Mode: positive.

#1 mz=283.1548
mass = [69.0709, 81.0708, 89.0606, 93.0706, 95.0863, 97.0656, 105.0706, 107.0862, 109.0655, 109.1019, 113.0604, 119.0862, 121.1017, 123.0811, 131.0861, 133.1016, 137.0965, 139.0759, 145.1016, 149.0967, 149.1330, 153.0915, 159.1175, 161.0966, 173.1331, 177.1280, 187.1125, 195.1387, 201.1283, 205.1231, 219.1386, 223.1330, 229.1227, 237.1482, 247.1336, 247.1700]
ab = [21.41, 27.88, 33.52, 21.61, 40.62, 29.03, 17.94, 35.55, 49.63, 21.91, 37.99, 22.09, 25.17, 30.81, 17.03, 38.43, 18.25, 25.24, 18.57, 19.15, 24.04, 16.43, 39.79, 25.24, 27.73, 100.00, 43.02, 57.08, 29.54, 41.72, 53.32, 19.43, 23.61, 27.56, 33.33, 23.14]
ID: Composition C15H23O5+; not identified further. Confidence 1.00. RT 927 s.
Fragment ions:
- 247.1336: C15H19O3+ (loss of 2 H2O)
- 229.1227: C15H17O2+ (loss of 3 H2O)
- 219.1386: C14H19O2+ (loss of CH2O2 + H2O)
- 205.1231: C13H17O2+ (loss of C2H6O3)
- 201.1283: C14H17O+ (loss of CH6O4)
- 195.1387: C12H19O2+ (loss of C3H4O3)
- 187.1125: C13H15O+ (loss of C2H8O4)
- 177.1280: C12H17O+
- 173.1331: C13H17+
- 161.0966: C11H13O+
- 159.1175: C12H15+
- 153.0915: C9H13O2+
- 149.1330: C11H17+
- 149.0967: C10H13O+
- 145.1016: C11H13+
- 139.0759: C8H11O2+
- 137.0965: C9H13O+
- 133.1016: C10H13+
- 131.0861: C10H11+
- 123.0811: C8H11O+
- 121.1017: C9H13+
- 119.0862: C9H11+
- 113.0604: C6H9O2+
- 109.1019: C8H13+
- 109.0655: C7H9O+
- 107.0862: C8H11+
- 105.0706: C8H9+
- 97.0656: C6H9O+
- 95.0863: C7H11+
- 93.0706: C7H9+
- 89.0606: C4H9O2+
- 81.0708: C6H9+
- 69.0709: C5H9+

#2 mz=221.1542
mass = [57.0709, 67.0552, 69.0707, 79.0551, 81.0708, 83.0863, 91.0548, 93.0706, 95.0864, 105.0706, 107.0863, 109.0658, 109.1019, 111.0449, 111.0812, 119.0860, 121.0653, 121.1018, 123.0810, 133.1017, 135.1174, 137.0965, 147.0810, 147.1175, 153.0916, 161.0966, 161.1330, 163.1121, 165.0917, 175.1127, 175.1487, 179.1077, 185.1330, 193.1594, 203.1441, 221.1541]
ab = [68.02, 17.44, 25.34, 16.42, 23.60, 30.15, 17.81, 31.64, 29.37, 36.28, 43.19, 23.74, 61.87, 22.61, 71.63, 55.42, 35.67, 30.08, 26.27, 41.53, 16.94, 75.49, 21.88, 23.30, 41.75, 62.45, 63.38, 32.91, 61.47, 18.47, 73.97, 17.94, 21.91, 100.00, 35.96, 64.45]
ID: Composition C14H21O2+; not identified further. Confidence 1.00. RT 927 s.
Fragment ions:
- 221.1541: C14H21O2+ precursor
- 203.1441: C14H19O+ (loss of H2O)
- 193.1594: C13H21O+ (loss of CO)
- 185.1330: C14H17+ (loss of 2 H2O)
- 179.1077: C11H15O2+ (loss of C3H6)
- 175.1487: C13H19+ (loss of CH2O2)
- 175.1127: C12H15O+ (loss of C2H6O)
- 165.0917: C10H13O2+ (loss of C4H8)
- 163.1121: C11H15O+ (loss of C3H6O)
- 161.1330: C12H17+ (loss of C2H4O2)
- 161.0966: C11H13O+ (loss of C3H8O)
- 153.0916: C9H13O2+ (loss of C5H8)
- 147.1175: C11H15+ (loss of C3H6O2)
- 147.0810: C10H11O+ (loss of C4H10O)
- 137.0965: C9H13O+ (loss of C5H8O)
- 135.1174: C10H15+ (loss of C4H6O2)
- 133.1017: C10H13+ (loss of C4H8O2)
- 123.0810: C8H11O+ (loss of C6H10O)
- 121.1018: C9H13+
- 121.0653: C8H9O+
- 119.0860: C9H11+
- 111.0812: C7H11O+
- 111.0449: C6H7O2+
- 109.1019: C8H13+
- 109.0658: C7H9O+
- 107.0863: C8H11+
- 105.0706: C8H9+
- 95.0864: C7H11+
- 93.0706: C7H9+
- 91.0548: C7H7+
- 83.0863: C6H11+
- 81.0708: C6H9+
- 79.0551: C6H7+
- 69.0707: C5H9+
- 67.0552: C5H7+
- 57.0709: C4H9+

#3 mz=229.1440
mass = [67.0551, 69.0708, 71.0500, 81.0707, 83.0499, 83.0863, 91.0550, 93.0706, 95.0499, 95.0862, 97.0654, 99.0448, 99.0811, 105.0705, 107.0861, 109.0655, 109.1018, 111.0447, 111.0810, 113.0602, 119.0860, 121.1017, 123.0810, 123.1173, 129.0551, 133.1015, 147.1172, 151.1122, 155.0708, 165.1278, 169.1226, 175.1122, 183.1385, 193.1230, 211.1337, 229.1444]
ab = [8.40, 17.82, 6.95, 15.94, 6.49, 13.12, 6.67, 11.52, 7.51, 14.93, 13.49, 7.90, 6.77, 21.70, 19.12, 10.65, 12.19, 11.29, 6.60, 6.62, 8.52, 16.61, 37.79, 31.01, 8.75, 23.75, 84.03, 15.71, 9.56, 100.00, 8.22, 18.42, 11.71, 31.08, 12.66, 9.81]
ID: [M+H]+ of C12H20O4. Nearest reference: FA 12:2;O2; the fit is partial. RT 928 s.
Fragment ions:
- 229.1444: C12H21O4+ precursor
- 193.1230: C12H17O2+ (loss of 2 H2O)
- 183.1385: C11H19O2+ (loss of CH2O2)
- 175.1122: C12H15O+ (loss of 3 H2O)
- 165.1278: C11H17O+ (loss of CH2O2 + H2O)
- 147.1172: C11H15+ (loss of CH6O4)
- 133.1015: C10H13+ (loss of C2H8O4)
- 123.1173: C9H15+
- 123.0810: C8H11O+
- 121.1017: C9H13+
- 119.0860: C9H11+
- 113.0602: C6H9O2+
- 109.1018: C8H13+
- 109.0655: C7H9O+
- 107.0861: C8H11+
- 105.0705: C8H9+
- 99.0811: C6H11O+
- 97.0654: C6H9O+
- 95.0862: C7H11+
- 95.0499: C6H7O+
- 93.0706: C7H9+
- 91.0550: C7H7+
- 83.0863: C6H11+
- 83.0499: C5H7O+
- 81.0707: C6H9+
- 71.0500: C4H7O+
- 69.0708: C5H9+
- 67.0551: C5H7+

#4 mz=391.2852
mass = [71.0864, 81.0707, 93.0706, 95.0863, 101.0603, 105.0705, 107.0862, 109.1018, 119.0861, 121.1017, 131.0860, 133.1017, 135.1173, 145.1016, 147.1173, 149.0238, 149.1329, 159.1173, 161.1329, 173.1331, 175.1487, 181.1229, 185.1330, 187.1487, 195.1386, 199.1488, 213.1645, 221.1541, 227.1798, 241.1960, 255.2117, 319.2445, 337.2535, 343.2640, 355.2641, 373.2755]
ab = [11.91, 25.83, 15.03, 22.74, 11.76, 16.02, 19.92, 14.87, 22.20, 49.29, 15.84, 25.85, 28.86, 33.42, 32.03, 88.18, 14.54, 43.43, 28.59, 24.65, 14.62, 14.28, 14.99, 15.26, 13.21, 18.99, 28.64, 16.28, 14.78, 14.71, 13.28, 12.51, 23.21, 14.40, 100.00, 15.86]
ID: Composition C24H39O4+; not identified further. Likely class: Steroids and steroid derivatives. Confidence 1.00. RT 928 s.
Fragment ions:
- 373.2755: C24H37O3+ (loss of H2O)
- 355.2641: C24H35O2+ (loss of 2 H2O)
- 343.2640: C23H35O2+ (loss of CH4O2)
- 337.2535: C24H33O+ (loss of 3 H2O)
- 319.2445: C24H31+ (loss of H8O4)
- 255.2117: C19H27+
- 241.1960: C18H25+
- 227.1798: C17H23+
- 221.1541: C14H21O2+
- 213.1645: C16H21+
- 199.1488: C15H19+
- 195.1386: C12H19O2+
- 187.1487: C14H19+
- 185.1330: C14H17+
- 181.1229: C11H17O2+
- 175.1487: C13H19+
- 173.1331: C13H17+
- 161.1329: C12H17+
- 159.1173: C12H15+
- 149.1329: C11H17+
- 149.0238: C8H5O3+
- 147.1173: C11H15+
- 145.1016: C11H13+
- 135.1173: C10H15+
- 133.1017: C10H13+
- 131.0860: C10H11+
- 121.1017: C9H13+
- 119.0861: C9H11+
- 109.1018: C8H13+
- 107.0862: C8H11+
- 105.0705: C8H9+
- 101.0603: C5H9O2+
- 95.0863: C7H11+
- 93.0706: C7H9+
- 81.0707: C6H9+
- 71.0864: C5H11+

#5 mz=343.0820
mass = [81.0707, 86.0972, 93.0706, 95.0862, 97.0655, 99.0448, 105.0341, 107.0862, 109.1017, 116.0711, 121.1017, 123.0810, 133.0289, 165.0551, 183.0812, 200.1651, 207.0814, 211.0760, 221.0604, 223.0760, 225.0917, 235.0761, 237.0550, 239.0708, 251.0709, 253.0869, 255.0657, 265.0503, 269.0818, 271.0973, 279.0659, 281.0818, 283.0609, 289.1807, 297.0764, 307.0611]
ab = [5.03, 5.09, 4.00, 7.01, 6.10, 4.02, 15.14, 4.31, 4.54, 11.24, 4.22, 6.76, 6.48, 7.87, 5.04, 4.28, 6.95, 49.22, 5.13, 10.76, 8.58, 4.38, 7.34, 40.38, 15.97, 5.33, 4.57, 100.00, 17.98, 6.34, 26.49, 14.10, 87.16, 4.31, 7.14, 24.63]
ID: Likely formula C18H14O7 ([M+H]+, ion C18H15O7+). Confidence 0.94. RT 928 s.
Fragment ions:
- 307.0611: C18H11O5+ (loss of 2 H2O)
- 297.0764: C17H13O5+ (loss of CH2O2)
- 283.0609: C16H11O5+ (loss of C2H4O2)
- 281.0818: C17H13O4+ (loss of CH2O3)
- 279.0659: C17H11O4+ (loss of CH2O2 + H2O)
- 271.0973: C16H15O4+ (loss of C2O3)
- 269.0818: C16H13O4+ (loss of C2H2O3)
- 265.0503: C16H9O4+ (loss of C2H6O3)
- 255.0657: C15H11O4+ (loss of C3H4O3)
- 253.0869: C16H13O3+ (loss of C2H2O4)
- 251.0709: C16H11O3+ (loss of C2H4O4)
- 239.0708: C15H11O3+
- 237.0550: C15H9O3+
- 235.0761: C16H11O2+
- 225.0917: C15H13O2+
- 223.0760: C15H11O2+
- 221.0604: C15H9O2+
- 211.0760: C14H11O2+
- 207.0814: C15H11O+
- 183.0812: C13H11O+
- 165.0551: C9H9O3+
- 133.0289: C8H5O2+
- 105.0341: C7H5O+
- 99.0448: C5H7O2+
- 97.0655: C6H9O+
- 93.0706: C7H9+
- 81.0707: C6H9+

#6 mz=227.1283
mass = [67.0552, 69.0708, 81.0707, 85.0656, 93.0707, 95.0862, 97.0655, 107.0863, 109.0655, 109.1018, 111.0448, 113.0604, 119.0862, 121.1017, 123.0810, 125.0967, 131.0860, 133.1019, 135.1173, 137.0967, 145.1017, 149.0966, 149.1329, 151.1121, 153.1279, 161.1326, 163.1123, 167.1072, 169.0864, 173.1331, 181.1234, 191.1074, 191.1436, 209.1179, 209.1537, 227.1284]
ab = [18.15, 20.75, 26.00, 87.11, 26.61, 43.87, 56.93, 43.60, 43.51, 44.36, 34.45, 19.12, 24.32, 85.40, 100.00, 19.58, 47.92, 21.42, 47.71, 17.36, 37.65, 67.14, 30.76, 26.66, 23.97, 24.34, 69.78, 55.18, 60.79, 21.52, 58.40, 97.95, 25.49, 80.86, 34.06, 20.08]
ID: Likely formula C12H18O4 ([M+H]+, ion C12H19O4+). Confidence 0.93. RT 929 s.
Fragment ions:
- 227.1284: C12H19O4+ precursor
- 209.1179: C12H17O3+ (loss of H2O)
- 191.1074: C12H15O2+ (loss of 2 H2O)
- 181.1234: C11H17O2+ (loss of CH2O2)
- 169.0864: C9H13O3+ (loss of C3H6O)
- 167.1072: C10H15O2+ (loss of C2H4O2)
- 163.1123: C11H15O+ (loss of CH2O2 + H2O)
- 153.1279: C10H17O+ (loss of C2H2O3)
- 151.1121: C10H15O+ (loss of C2H4O3)
- 149.1329: C11H17+ (loss of CH2O4)
- 149.0966: C10H13O+ (loss of C2H6O3)
- 145.1017: C11H13+ (loss of CH6O4)
- 137.0967: C9H13O+ (loss of C3H6O3)
- 135.1173: C10H15+ (loss of C2H4O4)
- 133.1019: C10H13+ (loss of C2H6O4)
- 131.0860: C10H11+ (loss of C2H8O4)
- 125.0967: C8H13O+
- 123.0810: C8H11O+
- 121.1017: C9H13+
- 119.0862: C9H11+
- 113.0604: C6H9O2+
- 111.0448: C6H7O2+
- 109.1018: C8H13+
- 109.0655: C7H9O+
- 107.0863: C8H11+
- 97.0655: C6H9O+
- 95.0862: C7H11+
- 93.0707: C7H9+
- 85.0656: C5H9O+
- 81.0707: C6H9+
- 69.0708: C5H9+
- 67.0552: C5H7+

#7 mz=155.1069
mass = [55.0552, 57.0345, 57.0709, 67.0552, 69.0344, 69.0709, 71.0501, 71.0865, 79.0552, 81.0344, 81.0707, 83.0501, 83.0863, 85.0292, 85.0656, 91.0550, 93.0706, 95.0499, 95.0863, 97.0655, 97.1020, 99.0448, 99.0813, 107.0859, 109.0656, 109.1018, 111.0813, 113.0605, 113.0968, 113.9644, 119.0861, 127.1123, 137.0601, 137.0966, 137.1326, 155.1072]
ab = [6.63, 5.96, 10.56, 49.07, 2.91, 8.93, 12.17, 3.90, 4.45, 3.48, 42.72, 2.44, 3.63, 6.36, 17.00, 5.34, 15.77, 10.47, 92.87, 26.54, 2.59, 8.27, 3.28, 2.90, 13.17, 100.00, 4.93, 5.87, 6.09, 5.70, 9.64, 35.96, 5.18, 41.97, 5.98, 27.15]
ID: Composition C9H15O2+; not identified further. Confidence 1.00. RT 929 s.
Fragment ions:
- 155.1072: C9H15O2+ precursor
- 137.0966: C9H13O+ (loss of H2O)
- 127.1123: C8H15O+ (loss of CO)
- 119.0861: C9H11+ (loss of 2 H2O)
- 113.0968: C7H13O+ (loss of C2H2O)
- 113.0605: C6H9O2+ (loss of C3H6)
- 111.0813: C7H11O+ (loss of C2H4O)
- 109.1018: C8H13+ (loss of CH2O2)
- 109.0656: C7H9O+ (loss of C2H6O)
- 99.0448: C5H7O2+ (loss of C4H8)
- 97.0655: C6H9O+ (loss of C3H6O)
- 95.0863: C7H11+ (loss of C2H4O2)
- 95.0499: C6H7O+ (loss of C3H8O)
- 93.0706: C7H9+ (loss of C2H6O2)
- 91.0550: C7H7+ (loss of C2H8O2)
- 85.0656: C5H9O+ (loss of C4H6O)
- 85.0292: C4H5O2+ (loss of C5H10)
- 81.0707: C6H9+ (loss of C3H6O2)
- 79.0552: C6H7+ (loss of C3H8O2)
- 71.0501: C4H7O+ (loss of C5H8O)
- 69.0709: C5H9+ (loss of C4H6O2)
- 67.0552: C5H7+ (loss of C4H8O2)
- 57.0709: C4H9+ (loss of C5H6O2)
- 57.0345: C3H5O+ (loss of C6H10O)
- 55.0552: C4H7+

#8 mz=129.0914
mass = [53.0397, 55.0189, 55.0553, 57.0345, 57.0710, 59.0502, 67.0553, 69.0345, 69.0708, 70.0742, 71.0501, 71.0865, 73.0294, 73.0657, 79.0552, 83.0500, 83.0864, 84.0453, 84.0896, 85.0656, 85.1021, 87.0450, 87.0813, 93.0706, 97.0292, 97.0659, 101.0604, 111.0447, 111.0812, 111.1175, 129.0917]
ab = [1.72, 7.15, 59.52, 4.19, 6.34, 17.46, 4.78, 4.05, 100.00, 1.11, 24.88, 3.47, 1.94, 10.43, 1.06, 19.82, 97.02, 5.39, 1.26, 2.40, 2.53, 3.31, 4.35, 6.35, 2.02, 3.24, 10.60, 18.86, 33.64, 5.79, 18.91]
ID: Likely formula C7H12O2 ([M+H]+, ion C7H13O2+). Confidence 0.90. RT 929 s.
Fragment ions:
- 129.0917: C7H13O2+ precursor
- 111.0812: C7H11O+ (loss of H2O)
- 101.0604: C5H9O2+ (loss of C2H4)
- 93.0706: C7H9+ (loss of 2 H2O)
- 87.0813: C5H11O+ (loss of C2H2O)
- 83.0864: C6H11+ (loss of CH2O2)
- 83.0500: C5H7O+ (loss of C2H6O)
- 73.0657: C4H9O+ (loss of C3H4O)
- 71.0501: C4H7O+ (loss of C3H6O)
- 69.0708: C5H9+ (loss of C2H4O2)
- 69.0345: C4H5O+ (loss of C3H8O)
- 67.0553: C5H7+ (loss of C2H6O2)
- 59.0502: C3H7O+ (loss of C4H6O)
- 57.0710: C4H9+ (loss of C3H4O2)
- 57.0345: C3H5O+ (loss of C4H8O)
- 55.0553: C4H7+ (loss of C3H6O2)
- 55.0189: C3H3O+ (loss of C4H10O)

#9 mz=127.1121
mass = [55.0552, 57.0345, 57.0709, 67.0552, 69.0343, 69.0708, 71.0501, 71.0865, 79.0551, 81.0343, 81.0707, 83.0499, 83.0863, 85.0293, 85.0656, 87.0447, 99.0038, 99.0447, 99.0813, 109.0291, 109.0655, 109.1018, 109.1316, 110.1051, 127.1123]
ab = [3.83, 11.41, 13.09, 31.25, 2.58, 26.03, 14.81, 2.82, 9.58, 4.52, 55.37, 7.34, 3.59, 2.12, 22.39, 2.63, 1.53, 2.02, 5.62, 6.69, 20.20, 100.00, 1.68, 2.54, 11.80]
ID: Composition C8H15O+; not identified further. Confidence 1.00. RT 929 s.
Fragment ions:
- 127.1123: C8H15O+ precursor
- 109.1018: C8H13+ (loss of H2O)
- 99.0813: C6H11O+ (loss of C2H4)
- 85.0656: C5H9O+ (loss of C3H6)
- 83.0499: C5H7O+ (loss of C3H8)
- 81.0707: C6H9+ (loss of C2H6O)
- 79.0551: C6H7+ (loss of C2H8O)
- 71.0501: C4H7O+ (loss of C4H8)
- 69.0708: C5H9+ (loss of C3H6O)
- 67.0552: C5H7+ (loss of C3H8O)
- 57.0709: C4H9+ (loss of C4H6O)
- 57.0345: C3H5O+ (loss of C5H10)

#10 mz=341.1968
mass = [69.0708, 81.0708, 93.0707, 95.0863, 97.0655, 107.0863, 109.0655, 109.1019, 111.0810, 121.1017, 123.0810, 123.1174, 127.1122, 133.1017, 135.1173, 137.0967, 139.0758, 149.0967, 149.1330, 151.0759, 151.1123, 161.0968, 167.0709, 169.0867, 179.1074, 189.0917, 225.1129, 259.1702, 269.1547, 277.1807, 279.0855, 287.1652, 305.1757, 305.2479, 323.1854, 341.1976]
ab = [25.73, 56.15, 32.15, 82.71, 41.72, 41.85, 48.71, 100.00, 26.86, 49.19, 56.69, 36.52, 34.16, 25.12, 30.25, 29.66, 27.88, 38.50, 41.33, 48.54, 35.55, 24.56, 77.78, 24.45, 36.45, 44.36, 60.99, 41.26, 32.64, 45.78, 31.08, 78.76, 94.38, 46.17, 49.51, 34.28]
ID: Composition C18H29O6+; not identified further. Confidence 0.99. RT 930 s.
Fragment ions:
- 341.1976: C18H29O6+ precursor
- 305.1757: C18H25O4+ (loss of 2 H2O)
- 287.1652: C18H23O3+ (loss of 3 H2O)
- 277.1807: C17H25O3+ (loss of CH2O2 + H2O)
- 269.1547: C18H21O2+ (loss of H8O4)
- 259.1702: C17H23O2+ (loss of CH6O4)
- 225.1129: C12H17O4+
- 179.1074: C11H15O2+
- 169.0867: C9H13O3+
- 167.0709: C9H11O3+
- 161.0968: C11H13O+
- 151.1123: C10H15O+
- 151.0759: C9H11O2+
- 149.1330: C11H17+
- 149.0967: C10H13O+
- 139.0758: C8H11O2+
- 137.0967: C9H13O+
- 135.1173: C10H15+
- 133.1017: C10H13+
- 127.1122: C8H15O+
- 123.1174: C9H15+
- 123.0810: C8H11O+
- 121.1017: C9H13+
- 111.0810: C7H11O+
- 109.1019: C8H13+
- 109.0655: C7H9O+
- 107.0863: C8H11+
- 97.0655: C6H9O+
- 95.0863: C7H11+
- 93.0707: C7H9+
- 81.0708: C6H9+
- 69.0708: C5H9+

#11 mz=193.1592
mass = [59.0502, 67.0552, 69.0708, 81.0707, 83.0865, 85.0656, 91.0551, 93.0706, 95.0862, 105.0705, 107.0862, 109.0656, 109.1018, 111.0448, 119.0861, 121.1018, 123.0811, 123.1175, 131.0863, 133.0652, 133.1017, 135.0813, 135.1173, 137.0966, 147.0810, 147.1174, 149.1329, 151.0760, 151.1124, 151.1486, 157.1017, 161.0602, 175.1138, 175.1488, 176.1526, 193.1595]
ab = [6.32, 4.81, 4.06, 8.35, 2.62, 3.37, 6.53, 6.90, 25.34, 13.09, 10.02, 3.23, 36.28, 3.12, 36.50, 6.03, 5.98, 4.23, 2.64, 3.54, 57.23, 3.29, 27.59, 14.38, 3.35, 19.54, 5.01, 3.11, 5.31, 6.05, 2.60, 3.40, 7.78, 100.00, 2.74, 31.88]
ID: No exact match. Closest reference: 12-Hydroxy lauric acid, O=C(O)CCCCCCCCCCCO ([M+H-2H2O]+ 181.1587), shifted by +12.0000 (+C). (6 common, 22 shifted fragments) That gives C13H21O+. The scaffold is a hypothesis. RT 931 s.
Fragment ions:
- 193.1595: C13H21O+ precursor
- 175.1488: C13H19+ (loss of H2O)
- 151.1486: C11H19+ (loss of C2H2O)
- 151.1124: C10H15O+ (loss of C3H6)
- 149.1329: C11H17+ (loss of C2H4O)
- 147.1174: C11H15+ (loss of C2H6O)
- 137.0966: C9H13O+ (loss of C4H8)
- 135.1173: C10H15+ (loss of C3H6O)
- 133.1017: C10H13+ (loss of C3H8O)
- 123.1175: C9H15+ (loss of C4H6O)
- 123.0811: C8H11O+ (loss of C5H10)
- 121.1018: C9H13+ (loss of C4H8O)
- 119.0861: C9H11+ (loss of C4H10O)
- 109.1018: C8H13+ (loss of C5H8O)
- 109.0656: C7H9O+ (loss of C6H12)
- 107.0862: C8H11+ (loss of C5H10O)
- 105.0705: C8H9+ (loss of C5H12O)
- 95.0862: C7H11+ (loss of C6H10O)
- 93.0706: C7H9+
- 91.0551: C7H7+
- 85.0656: C5H9O+
- 83.0865: C6H11+
- 81.0707: C6H9+
- 69.0708: C5H9+
- 67.0552: C5H7+
- 59.0502: C3H7O+

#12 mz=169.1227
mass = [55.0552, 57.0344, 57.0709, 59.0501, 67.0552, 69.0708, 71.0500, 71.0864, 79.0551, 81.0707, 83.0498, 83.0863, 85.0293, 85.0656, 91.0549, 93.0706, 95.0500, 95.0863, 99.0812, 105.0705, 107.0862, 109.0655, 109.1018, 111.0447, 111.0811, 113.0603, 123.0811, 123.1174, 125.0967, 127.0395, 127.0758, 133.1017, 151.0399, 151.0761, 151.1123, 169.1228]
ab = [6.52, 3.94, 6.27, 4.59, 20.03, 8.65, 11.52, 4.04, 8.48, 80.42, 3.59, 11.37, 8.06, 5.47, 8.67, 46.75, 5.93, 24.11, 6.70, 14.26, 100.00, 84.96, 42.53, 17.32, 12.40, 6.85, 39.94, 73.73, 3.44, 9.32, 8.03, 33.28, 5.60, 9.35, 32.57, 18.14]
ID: Composition C10H17O2+; not identified further. Confidence 1.00. RT 931 s.
Fragment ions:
- 169.1228: C10H17O2+ precursor
- 151.1123: C10H15O+ (loss of H2O)
- 133.1017: C10H13+ (loss of 2 H2O)
- 127.0758: C7H11O2+ (loss of C3H6)
- 123.1174: C9H15+ (loss of CH2O2)
- 123.0811: C8H11O+ (loss of C2H6O)
- 113.0603: C6H9O2+ (loss of C4H8)
- 111.0811: C7H11O+ (loss of C3H6O)
- 111.0447: C6H7O2+ (loss of C4H10)
- 109.1018: C8H13+ (loss of C2H4O2)
- 109.0655: C7H9O+ (loss of C3H8O)
- 107.0862: C8H11+ (loss of C2H6O2)
- 105.0705: C8H9+ (loss of C2H8O2)
- 99.0812: C6H11O+ (loss of C4H6O)
- 95.0863: C7H11+ (loss of C3H6O2)
- 95.0500: C6H7O+ (loss of C4H10O)
- 93.0706: C7H9+ (loss of C3H8O2)
- 91.0549: C7H7+ (loss of C3H10O2)
- 85.0656: C5H9O+ (loss of C5H8O)
- 85.0293: C4H5O2+ (loss of C6H12)
- 83.0863: C6H11+ (loss of C4H6O2)
- 81.0707: C6H9+ (loss of C4H8O2)
- 79.0551: C6H7+ (loss of C4H10O2)
- 71.0864: C5H11+ (loss of C5H6O2)
- 71.0500: C4H7O+ (loss of C6H10O)
- 69.0708: C5H9+
- 67.0552: C5H7+
- 59.0501: C3H7O+
- 57.0709: C4H9+
- 55.0552: C4H7+

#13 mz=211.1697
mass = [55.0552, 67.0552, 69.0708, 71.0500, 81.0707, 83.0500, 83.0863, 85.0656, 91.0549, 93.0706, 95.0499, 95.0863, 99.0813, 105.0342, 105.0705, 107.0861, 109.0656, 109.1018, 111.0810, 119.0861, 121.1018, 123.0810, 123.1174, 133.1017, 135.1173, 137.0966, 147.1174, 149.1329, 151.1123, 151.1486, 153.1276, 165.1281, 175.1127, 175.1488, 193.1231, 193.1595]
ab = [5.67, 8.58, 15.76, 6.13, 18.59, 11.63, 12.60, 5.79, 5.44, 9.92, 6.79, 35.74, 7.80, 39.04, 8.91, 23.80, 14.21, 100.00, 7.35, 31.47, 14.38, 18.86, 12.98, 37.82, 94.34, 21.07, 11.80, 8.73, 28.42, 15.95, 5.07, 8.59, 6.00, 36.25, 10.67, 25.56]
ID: Likely formula C13H22O2 ([M+H]+, ion C13H23O2+). Confidence 0.82. RT 931 s.
Fragment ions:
- 193.1595: C13H21O+ (loss of H2O)
- 175.1488: C13H19+ (loss of 2 H2O)
- 165.1281: C11H17O+ (loss of C2H6O)
- 153.1276: C10H17O+ (loss of C3H6O)
- 151.1486: C11H19+ (loss of C2H4O2)
- 151.1123: C10H15O+ (loss of C3H8O)
- 149.1329: C11H17+ (loss of C2H6O2)
- 147.1174: C11H15+ (loss of C2H8O2)
- 137.0966: C9H13O+ (loss of C4H10O)
- 135.1173: C10H15+ (loss of C3H8O2)
- 133.1017: C10H13+ (loss of C3H10O2)
- 123.1174: C9H15+ (loss of C4H8O2)
- 123.0810: C8H11O+ (loss of C5H12O)
- 121.1018: C9H13+ (loss of C4H10O2)
- 111.0810: C7H11O+
- 109.1018: C8H13+
- 109.0656: C7H9O+
- 107.0861: C8H11+
- 105.0705: C8H9+
- 99.0813: C6H11O+
- 95.0863: C7H11+
- 95.0499: C6H7O+
- 93.0706: C7H9+
- 91.0549: C7H7+
- 85.0656: C5H9O+
- 83.0863: C6H11+
- 83.0500: C5H7O+
- 81.0707: C6H9+
- 71.0500: C4H7O+
- 69.0708: C5H9+
- 67.0552: C5H7+
- 55.0552: C4H7+

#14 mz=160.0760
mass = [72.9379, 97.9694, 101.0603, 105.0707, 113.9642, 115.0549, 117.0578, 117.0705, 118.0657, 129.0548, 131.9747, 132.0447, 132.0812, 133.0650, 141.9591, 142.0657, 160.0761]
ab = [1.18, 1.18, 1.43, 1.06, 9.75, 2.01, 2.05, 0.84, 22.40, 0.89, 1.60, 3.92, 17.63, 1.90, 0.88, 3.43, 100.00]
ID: Composition C10H10NO+; not identified further. Confidence 1.00. RT 931 s.
Fragment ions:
- 160.0761: C10H10NO+ precursor
- 142.0657: C10H8N+ (loss of H2O)
- 133.0650: C9H9O+ (loss of HCN)
- 132.0812: C9H10N+ (loss of CO)
- 132.0447: C8H6NO+ (loss of C2H4)
- 118.0657: C8H8N+ (loss of C2H2O)
- 115.0549: C9H7+ (loss of CH3NO)
- 105.0707: C8H9+ (loss of C2HNO)

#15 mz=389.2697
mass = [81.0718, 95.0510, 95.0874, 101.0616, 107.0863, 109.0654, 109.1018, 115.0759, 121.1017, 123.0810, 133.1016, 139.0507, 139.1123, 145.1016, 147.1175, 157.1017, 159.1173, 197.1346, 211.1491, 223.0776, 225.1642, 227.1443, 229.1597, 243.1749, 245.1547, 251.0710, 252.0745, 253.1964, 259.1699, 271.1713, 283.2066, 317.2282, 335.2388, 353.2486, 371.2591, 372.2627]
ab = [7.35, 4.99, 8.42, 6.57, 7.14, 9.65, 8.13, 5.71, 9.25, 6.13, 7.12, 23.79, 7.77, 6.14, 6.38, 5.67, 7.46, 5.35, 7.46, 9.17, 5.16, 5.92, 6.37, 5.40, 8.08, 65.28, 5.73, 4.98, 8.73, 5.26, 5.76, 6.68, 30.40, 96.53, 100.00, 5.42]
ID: Composition C24H37O4+; not identified further. Confidence 1.00. RT 932 s.
Candidates, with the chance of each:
- 3,12-Diketocholanic acid, CC(CCC(=O)O)C1CCC2C3CCC4CC(=O)CCC4(C)C3CC(=O)C12C as [M+H]+, p=0.10
- CC(CCC(=O)O)C1CCC2C3C(O)C(O)C4CC(O)CCC4(C)C3CC(O)C12C as [M+H-2H2O]+, p=0.10
- 7-Ketodeoxycholic acid, CC(CCC(=O)O)C1CCC2C3C(=O)CC4CC(O)CCC4(C)C3CC(O)C12C as [M+H-H2O]+, p=0.06
- not listed, p=0.74
Fragment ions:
- 371.2591: C24H35O3+ (loss of H2O)
- 353.2486: C24H33O2+ (loss of 2 H2O)
- 335.2388: C24H31O+ (loss of 3 H2O)
- 317.2282: C24H29+ (loss of H8O4)
- 283.2066: C20H27O+
- 271.1713: C18H23O2+
- 259.1699: C17H23O2+
- 253.1964: C19H25+
- 245.1547: C16H21O2+
- 243.1749: C17H23O+
- 229.1597: C16H21O+
- 227.1443: C16H19O+
- 225.1642: C17H21+
- 211.1491: C16H19+
- 159.1173: C12H15+
- 157.1017: C12H13+
- 147.1175: C11H15+
- 145.1016: C11H13+
- 139.1123: C9H15O+
- 133.1016: C10H13+
- 123.0810: C8H11O+
- 121.1017: C9H13+
- 115.0759: C6H11O2+
- 109.1018: C8H13+
- 109.0654: C7H9O+
- 107.0863: C8H11+

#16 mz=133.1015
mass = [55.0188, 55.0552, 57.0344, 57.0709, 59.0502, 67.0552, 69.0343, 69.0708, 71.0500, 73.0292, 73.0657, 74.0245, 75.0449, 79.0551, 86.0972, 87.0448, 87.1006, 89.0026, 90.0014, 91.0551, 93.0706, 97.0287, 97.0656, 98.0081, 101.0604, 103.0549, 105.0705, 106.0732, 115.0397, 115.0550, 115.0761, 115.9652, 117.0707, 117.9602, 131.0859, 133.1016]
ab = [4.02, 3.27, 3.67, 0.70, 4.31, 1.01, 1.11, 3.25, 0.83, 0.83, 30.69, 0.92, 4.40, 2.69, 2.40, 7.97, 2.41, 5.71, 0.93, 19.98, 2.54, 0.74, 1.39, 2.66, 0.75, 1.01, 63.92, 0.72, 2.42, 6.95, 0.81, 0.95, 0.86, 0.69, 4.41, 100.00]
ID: Composition C10H13+; not identified further. Confidence 1.00. RT 932 s.
Fragment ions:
- 133.1016: C10H13+ precursor
- 105.0705: C8H9+ (loss of C2H4)
- 91.0551: C7H7+ (loss of C3H6)
- 79.0551: C6H7+ (loss of C4H6)
- 69.0708: C5H9+ (loss of C5H4)
- 55.0552: C4H7+ (loss of C6H6)

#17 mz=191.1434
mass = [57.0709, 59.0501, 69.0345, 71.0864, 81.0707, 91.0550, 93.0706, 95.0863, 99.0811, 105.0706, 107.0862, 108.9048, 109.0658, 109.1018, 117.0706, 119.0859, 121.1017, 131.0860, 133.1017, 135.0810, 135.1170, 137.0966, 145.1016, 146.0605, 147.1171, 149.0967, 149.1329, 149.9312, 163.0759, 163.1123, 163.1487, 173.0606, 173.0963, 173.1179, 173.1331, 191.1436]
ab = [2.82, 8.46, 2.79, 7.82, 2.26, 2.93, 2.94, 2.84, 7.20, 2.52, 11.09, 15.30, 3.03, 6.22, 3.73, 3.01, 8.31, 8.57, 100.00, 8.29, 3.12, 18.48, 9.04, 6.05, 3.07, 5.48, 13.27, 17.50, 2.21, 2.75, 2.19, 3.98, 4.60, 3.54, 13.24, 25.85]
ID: Composition C13H19O+; not identified further. Confidence 1.00. RT 932 s.
Candidates, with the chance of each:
- CC1=CC(=O)CC(C)(C)C1C=CC(C)O as [M+H-H2O]+, p=0.08
- 4-(2,6,6-Trimethylcyclohexa-1,3-dienyl)but-3-en-2-one, CC(=O)C=CC1=C(C)C=CCC1(C)C as [M+H]+, p=0.05
- CC(=O)C=CC1C(C)=CCC(O)C1(C)C as [M+H-H2O]+, p=0.04
- Megastigmatrienone, C=CC=CC1C(C)=CC(=O)CC1(C)C as [M+H]+, p=0.03
- not listed, p=0.80
Fragment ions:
- 191.1436: C13H19O+ precursor
- 173.1331: C13H17+ (loss of H2O)
- 149.1329: C11H17+ (loss of C2H2O)
- 149.0967: C10H13O+ (loss of C3H6)
- 145.1016: C11H13+ (loss of C2H6O)
- 137.0966: C9H13O+ (loss of C4H6)
- 135.0810: C9H11O+ (loss of C4H8)
- 133.1017: C10H13+ (loss of C3H6O)
- 131.0860: C10H11+ (loss of C3H8O)
- 121.1017: C9H13+ (loss of C4H6O)
- 109.1018: C8H13+ (loss of C5H6O)
- 107.0862: C8H11+ (loss of C5H8O)
- 99.0811: C6H11O+ (loss of C7H8)
- 71.0864: C5H11+
- 59.0501: C3H7O+

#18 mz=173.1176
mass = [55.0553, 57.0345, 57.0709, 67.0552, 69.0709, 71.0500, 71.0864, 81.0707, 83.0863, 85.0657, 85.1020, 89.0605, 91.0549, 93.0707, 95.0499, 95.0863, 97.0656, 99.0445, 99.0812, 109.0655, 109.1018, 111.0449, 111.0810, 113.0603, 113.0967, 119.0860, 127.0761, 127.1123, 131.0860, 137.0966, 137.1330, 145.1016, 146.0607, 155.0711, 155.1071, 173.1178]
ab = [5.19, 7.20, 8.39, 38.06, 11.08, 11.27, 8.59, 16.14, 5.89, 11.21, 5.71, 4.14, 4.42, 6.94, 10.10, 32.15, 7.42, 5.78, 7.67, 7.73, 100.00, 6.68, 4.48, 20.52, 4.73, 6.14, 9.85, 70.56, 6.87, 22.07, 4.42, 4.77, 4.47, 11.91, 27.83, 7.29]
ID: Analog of Damsin (C=C1C(=O)OC2C1CCC(C)C1CCC(=O)C12C); mass difference -76.0313, -C6H4. (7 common, 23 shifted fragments) So [M+H]+ of C9H16O3. The link is tentative. RT 933 s.
Fragment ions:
- 173.1178: C9H17O3+ precursor
- 155.1071: C9H15O2+ (loss of H2O)
- 137.0966: C9H13O+ (loss of 2 H2O)
- 127.1123: C8H15O+ (loss of CH2O2)
- 119.0860: C9H11+ (loss of 3 H2O)
- 113.0967: C7H13O+ (loss of C2H4O2)
- 113.0603: C6H9O2+ (loss of C3H8O)
- 111.0810: C7H11O+ (loss of C2H6O2)
- 109.1018: C8H13+ (loss of CH2O2 + H2O)
- 109.0655: C7H9O+ (loss of C2H8O2)
- 99.0812: C6H11O+ (loss of C3H6O2)
- 99.0445: C5H7O2+ (loss of C4H10O)
- 97.0656: C6H9O+ (loss of C3H8O2)
- 95.0863: C7H11+ (loss of C2H6O3)
- 95.0499: C6H7O+ (loss of C3H10O2)
- 93.0707: C7H9+ (loss of C2H8O3)
- 91.0549: C7H7+ (loss of C2H10O3)
- 85.1020: C6H13+ (loss of C3H4O3)
- 85.0657: C5H9O+ (loss of C4H8O2)
- 83.0863: C6H11+ (loss of C3H6O3)
- 81.0707: C6H9+ (loss of C3H8O3)
- 71.0864: C5H11+
- 71.0500: C4H7O+
- 69.0709: C5H9+
- 67.0552: C5H7+
- 57.0709: C4H9+
- 57.0345: C3H5O+
- 55.0553: C4H7+

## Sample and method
Species: Mus musculus
Mass spectrometer: Q-Exactive
Study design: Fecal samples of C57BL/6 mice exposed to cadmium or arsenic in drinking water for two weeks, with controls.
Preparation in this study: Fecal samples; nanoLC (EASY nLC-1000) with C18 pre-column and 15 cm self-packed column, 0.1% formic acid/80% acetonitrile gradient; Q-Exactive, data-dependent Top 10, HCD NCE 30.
Material: feces
Method: nanoLC Q-Exactive positive DDA
Time: 2 weeks exposure
Strain: C57BL/6
Medium: drinking water
Project: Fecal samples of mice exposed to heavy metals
